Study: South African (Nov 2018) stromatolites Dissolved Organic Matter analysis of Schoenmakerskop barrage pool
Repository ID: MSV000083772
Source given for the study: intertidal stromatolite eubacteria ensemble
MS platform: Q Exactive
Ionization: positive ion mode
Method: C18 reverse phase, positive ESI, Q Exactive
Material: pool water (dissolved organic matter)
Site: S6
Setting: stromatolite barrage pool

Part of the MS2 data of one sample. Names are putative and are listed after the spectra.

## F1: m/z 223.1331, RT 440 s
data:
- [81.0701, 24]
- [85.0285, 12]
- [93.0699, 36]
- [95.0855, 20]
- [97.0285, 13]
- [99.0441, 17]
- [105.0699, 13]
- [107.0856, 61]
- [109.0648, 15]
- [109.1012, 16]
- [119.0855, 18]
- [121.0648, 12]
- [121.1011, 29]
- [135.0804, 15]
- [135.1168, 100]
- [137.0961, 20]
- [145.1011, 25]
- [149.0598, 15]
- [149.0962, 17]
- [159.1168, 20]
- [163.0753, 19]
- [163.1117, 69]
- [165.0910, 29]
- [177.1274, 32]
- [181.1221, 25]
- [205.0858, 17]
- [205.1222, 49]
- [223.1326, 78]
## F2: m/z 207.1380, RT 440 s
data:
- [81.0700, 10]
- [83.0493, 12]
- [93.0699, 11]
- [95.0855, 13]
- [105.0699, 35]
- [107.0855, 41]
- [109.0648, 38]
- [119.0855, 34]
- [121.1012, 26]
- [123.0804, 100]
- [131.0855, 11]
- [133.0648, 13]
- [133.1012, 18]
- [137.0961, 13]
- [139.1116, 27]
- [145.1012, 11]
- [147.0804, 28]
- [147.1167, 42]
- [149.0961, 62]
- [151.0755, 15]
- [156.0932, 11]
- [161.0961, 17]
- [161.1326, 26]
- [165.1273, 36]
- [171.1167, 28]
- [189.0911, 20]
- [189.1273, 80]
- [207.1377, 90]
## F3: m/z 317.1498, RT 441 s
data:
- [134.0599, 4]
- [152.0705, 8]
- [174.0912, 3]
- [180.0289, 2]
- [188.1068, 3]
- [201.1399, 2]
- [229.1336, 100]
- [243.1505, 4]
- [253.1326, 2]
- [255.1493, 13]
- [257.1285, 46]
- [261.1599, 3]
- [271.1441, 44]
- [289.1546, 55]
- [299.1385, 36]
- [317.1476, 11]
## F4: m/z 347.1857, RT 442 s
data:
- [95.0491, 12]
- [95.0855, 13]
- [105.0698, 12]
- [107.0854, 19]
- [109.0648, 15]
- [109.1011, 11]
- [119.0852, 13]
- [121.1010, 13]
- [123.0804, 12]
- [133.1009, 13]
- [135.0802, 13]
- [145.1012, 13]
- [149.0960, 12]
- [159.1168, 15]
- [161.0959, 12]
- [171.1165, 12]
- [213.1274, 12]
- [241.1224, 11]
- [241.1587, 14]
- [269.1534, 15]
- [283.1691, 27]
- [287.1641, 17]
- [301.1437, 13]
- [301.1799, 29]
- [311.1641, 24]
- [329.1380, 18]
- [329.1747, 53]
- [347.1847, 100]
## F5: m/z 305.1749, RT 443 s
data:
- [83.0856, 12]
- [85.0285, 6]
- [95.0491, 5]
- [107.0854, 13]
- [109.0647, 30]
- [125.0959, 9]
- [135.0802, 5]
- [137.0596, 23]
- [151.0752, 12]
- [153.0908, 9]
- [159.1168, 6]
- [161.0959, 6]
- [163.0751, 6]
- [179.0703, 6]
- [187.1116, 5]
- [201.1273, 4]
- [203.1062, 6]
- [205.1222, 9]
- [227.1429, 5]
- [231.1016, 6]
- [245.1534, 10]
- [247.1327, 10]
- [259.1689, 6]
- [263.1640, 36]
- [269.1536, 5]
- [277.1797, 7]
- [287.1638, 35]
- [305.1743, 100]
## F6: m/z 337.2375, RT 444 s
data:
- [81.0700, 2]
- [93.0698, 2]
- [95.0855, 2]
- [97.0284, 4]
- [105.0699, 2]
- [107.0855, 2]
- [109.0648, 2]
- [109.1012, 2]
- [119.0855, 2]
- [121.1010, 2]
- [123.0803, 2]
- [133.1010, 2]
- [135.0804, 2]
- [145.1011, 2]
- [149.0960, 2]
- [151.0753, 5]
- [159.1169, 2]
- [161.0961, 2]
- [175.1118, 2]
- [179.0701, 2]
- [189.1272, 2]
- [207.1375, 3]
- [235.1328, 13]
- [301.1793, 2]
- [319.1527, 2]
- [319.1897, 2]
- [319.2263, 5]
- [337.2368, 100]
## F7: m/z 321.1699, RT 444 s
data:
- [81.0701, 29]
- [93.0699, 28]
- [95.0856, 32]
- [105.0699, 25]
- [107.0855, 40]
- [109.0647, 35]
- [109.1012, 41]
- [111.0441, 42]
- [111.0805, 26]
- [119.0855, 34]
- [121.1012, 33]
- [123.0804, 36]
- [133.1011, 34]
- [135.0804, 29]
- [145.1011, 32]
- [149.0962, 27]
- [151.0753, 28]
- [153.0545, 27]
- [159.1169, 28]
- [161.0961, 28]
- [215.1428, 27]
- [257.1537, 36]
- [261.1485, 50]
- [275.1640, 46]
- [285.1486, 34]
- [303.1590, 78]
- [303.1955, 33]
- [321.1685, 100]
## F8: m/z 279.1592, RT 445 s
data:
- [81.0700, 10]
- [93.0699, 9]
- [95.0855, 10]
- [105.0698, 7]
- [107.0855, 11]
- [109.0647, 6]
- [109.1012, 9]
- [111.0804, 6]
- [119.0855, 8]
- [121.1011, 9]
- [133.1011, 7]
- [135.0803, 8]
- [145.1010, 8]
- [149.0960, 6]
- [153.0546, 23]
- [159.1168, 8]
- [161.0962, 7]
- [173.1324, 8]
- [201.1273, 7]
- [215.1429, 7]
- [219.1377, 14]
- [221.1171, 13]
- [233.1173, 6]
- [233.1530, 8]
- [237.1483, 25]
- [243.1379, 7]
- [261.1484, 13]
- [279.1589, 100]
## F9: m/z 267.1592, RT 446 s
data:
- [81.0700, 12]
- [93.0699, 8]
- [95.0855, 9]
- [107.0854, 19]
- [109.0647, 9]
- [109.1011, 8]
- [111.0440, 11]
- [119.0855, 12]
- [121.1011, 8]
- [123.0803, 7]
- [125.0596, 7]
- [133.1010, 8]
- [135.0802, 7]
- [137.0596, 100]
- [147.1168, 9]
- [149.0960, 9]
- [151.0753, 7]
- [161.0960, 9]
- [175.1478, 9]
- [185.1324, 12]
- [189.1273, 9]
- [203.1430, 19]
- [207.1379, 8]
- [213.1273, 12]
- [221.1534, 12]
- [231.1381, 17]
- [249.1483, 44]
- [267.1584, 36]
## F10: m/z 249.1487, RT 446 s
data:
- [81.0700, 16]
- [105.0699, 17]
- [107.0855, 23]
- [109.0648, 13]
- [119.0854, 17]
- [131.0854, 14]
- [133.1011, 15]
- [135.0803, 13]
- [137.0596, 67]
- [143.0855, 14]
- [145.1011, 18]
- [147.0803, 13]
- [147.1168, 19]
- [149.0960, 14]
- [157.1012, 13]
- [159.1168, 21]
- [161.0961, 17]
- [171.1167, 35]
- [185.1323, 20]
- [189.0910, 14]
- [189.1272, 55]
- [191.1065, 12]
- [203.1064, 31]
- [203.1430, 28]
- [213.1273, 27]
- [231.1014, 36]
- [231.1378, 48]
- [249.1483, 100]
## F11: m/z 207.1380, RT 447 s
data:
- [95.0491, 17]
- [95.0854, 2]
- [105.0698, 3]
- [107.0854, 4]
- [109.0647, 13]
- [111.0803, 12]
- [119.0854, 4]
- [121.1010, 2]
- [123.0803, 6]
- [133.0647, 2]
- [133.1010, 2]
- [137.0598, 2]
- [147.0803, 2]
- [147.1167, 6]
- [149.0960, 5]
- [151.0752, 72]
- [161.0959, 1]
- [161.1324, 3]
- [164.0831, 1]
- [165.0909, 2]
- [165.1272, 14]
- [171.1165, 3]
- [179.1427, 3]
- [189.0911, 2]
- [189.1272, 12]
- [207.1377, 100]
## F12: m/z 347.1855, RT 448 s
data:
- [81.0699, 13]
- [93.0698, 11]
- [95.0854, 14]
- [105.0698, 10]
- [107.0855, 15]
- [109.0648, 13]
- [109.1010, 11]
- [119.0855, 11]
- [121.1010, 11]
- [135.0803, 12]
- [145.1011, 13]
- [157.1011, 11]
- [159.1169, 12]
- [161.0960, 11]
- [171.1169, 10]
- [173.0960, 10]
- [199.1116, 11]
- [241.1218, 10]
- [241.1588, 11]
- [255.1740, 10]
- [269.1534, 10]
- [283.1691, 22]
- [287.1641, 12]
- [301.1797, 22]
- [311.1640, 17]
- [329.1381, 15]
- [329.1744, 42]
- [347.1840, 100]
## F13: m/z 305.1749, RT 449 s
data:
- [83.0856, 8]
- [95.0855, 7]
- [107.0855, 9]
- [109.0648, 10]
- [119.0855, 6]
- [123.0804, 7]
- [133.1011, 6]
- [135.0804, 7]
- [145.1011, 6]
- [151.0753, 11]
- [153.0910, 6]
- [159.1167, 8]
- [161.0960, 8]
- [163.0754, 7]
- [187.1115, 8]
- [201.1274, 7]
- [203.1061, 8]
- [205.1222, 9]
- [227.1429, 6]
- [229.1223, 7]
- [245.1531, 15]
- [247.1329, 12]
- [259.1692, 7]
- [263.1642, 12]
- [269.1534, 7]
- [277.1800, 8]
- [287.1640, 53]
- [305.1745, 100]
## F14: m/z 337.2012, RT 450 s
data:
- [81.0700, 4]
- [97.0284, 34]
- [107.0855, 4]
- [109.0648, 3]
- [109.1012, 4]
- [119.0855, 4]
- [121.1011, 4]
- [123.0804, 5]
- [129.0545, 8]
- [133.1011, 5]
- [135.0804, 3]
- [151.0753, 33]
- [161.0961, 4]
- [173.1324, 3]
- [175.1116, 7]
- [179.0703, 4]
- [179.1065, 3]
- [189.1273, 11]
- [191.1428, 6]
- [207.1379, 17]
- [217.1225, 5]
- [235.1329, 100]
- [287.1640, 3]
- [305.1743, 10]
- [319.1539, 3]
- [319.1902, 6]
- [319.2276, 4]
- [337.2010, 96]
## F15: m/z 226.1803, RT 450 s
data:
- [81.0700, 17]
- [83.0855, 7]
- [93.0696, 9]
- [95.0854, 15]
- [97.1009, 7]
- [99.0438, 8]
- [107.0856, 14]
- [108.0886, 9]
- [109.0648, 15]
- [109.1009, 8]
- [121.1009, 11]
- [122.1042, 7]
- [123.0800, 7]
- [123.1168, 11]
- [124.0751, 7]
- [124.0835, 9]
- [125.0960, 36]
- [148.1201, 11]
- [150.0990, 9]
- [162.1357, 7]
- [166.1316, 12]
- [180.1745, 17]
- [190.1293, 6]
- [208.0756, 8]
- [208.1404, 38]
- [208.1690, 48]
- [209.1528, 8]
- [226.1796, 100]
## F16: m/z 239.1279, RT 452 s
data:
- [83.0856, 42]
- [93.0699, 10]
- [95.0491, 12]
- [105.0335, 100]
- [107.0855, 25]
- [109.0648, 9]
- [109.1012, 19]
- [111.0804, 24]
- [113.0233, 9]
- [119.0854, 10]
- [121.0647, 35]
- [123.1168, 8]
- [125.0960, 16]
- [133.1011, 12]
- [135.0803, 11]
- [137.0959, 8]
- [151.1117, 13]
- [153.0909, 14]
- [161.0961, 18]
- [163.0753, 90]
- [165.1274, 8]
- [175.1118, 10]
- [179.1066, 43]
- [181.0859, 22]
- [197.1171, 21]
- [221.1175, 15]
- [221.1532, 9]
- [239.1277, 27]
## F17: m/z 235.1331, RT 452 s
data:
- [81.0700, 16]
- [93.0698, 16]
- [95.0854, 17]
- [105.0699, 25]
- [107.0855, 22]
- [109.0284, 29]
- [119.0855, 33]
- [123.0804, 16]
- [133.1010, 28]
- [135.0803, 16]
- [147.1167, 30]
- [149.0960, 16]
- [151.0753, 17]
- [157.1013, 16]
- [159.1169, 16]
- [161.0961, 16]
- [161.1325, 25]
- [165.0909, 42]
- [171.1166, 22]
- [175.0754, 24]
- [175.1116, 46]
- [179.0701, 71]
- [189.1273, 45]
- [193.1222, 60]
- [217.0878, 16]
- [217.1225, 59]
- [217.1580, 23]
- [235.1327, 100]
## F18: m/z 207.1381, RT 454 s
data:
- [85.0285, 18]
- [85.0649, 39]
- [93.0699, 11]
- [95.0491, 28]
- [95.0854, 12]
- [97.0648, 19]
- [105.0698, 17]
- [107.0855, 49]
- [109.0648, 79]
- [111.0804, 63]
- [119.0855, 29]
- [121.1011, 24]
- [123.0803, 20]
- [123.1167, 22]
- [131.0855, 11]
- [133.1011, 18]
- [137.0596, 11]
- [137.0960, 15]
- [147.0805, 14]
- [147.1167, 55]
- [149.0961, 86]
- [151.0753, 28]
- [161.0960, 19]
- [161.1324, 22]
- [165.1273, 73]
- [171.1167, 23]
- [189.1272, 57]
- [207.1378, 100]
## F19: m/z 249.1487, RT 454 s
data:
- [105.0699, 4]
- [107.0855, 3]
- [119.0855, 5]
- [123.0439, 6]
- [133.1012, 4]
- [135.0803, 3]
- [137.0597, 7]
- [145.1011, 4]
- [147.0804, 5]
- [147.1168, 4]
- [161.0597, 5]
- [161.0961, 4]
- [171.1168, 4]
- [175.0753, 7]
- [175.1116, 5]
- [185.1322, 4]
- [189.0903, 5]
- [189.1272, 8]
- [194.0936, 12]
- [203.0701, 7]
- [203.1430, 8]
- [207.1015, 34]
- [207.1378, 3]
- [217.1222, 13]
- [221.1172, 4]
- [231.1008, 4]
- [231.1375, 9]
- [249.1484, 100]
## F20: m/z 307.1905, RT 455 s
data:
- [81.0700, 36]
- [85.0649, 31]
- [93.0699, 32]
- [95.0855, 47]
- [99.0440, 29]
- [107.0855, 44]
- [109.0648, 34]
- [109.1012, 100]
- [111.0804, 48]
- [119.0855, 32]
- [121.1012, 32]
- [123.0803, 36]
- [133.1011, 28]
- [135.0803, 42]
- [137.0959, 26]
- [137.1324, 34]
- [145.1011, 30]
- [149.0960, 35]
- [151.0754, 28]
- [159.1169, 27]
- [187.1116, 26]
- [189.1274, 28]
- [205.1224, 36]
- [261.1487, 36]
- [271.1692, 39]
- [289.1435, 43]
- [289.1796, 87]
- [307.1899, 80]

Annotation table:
F1 (223.1331): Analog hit: 2-(6-hydroxy-6-methyloctyl)-2H-furan-5-one | CCC(C)(O)CCCCCC1C=CC(=O)O1 | [M+H-H2O]+ | delta +13.9793 | +O -H2. That gives C13H19O3+. Treat the relationship as a lead only.
F2 (207.1380): Fragment formulas: 189.1273 C13H17O+, 149.0961 C10H13O+, 147.1167 C11H15+. The ion is C13H19O2+. Confidence 1.00.
F3 (317.1498): Fragment formulas: 299.1385 C17H19N2O3+, 289.1546 C16H21N2O3+, 271.1441 C16H19N2O2+, 257.1285 C15H17N2O2+, 255.1493 C16H19N2O+, 229.1336 C14H17N2O+. C17H21N2O4+; most likely C17H20N2O4 as [M+H]+. No structure assigned. Class: Tetrapyrroles and derivatives. Confidence 0.86.
Structure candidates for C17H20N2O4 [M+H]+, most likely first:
  CCC1=C(C)C(=O)NC1=Cc1[nH]c(C=O)c(CCC(=O)O)c1C (in silico): 0.11
  CCC1=C(C)C(=Cc2[nH]c(C=O)c(CCC(=O)O)c2C)NC1=O (in silico): 0.05
  something else: 0.84
F4 (347.1857): The ion is C20H27O5+. Confidence 1.00.
F5 (305.1749): Main product ions: 287.1638 C18H23O3+, 263.1640 C16H23O3+, 109.0647 C7H9O+. The ion is C18H25O4+. Class: Prenol lipids. Confidence 1.00.
F6 (337.2375): The ion is C20H33O4+. Confidence 0.98.
F7 (321.1699): The ion is C18H25O5+. Confidence 1.00.
F8 (279.1592): The ion is C16H23O4+. Confidence 1.00.
F9 (267.1592): Fragments: 249.1483 C15H21O3+, 137.0596 C8H9O2+. The ion is C15H23O4+. Confidence 1.00.
F10 (249.1487): The ion is C15H21O3+.
F11 (207.1380): The ion is C13H19O2+. Possibly an in-source product of F14.
F12 (347.1855): The ion is C20H27O5+. Confidence 1.00.
F13 (305.1749): The ion is C18H25O4+. Confidence 1.00.
F14 (337.2012): C19H29O5+; most likely C19H28O5 as [M+H]+. No structure assigned.
F15 (226.1803): The ion is C13H24NO2+. Confidence 0.99.
F16 (239.1279): C13H19O4+; most likely C13H18O4 as [M+H]+. No structure assigned. Class: Benzene and substituted derivatives. Confidence 0.98.
F17 (235.1331): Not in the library, but it fragments like Terrecyclic Acid (C=C1C(=O)CC2C3CCC(C(=O)O)C12CC3(C)C) offset by -14.0157 = -CH2. Likely C14H18O3, observed as [M+H]+. Treat the relationship as a lead only. Possibly an in-source product of F14.
F18 (207.1381): The ion is C13H19O2+.
F19 (249.1487): The ion is C15H21O3+. Confidence 1.00.
F20 (307.1905): The ion is C18H27O4+.
